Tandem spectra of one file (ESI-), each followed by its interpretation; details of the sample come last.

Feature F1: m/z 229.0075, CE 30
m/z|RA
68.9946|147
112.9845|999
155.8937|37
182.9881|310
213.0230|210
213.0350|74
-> No confident match or formula. Observed at 971 s.

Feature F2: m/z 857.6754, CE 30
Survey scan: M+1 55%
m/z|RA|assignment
78.9578|224|
168.0423|854|C4H11NO4P-
534.5168|34|
668.8463|31|
797.6540|999|C46H90N2O6P- (C2H4O2 lost)
797.7393|33|
-> sphingomyelin; SM 42:2;O2; C47H93N2O6P; [M+HCOO]-. Observed at 981 s.

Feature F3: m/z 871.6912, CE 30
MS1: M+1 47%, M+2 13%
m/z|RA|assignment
62.0802|921|
82.9490|358|
96.0435|371|
97.0643|422|
168.0425|587|C4H11NO4P-
302.8202|769|
302.8404|999|
391.3747|455|
702.2845|672|
702.3427|634|
811.6718|645|
-> Fragments are those of a sphingomyelin. Mass fits SM 43:2;O2, C48H95N2O6P, as [M+HCOO]-. Observed at 989 s.

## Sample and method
Instrument: Thermo Q Exactive HF-X Orbitrap
Run details: run type: pooled QC; method: data-dependent MS2, negative mode; material: Hep3B Cells; chromatography: Reversed phase; Thermo Accucore C30 (150 x 2.1mm,2.6um)
Project: Hep3B PNPLA3 wild type and PNPLA3(I148M) lipidomics
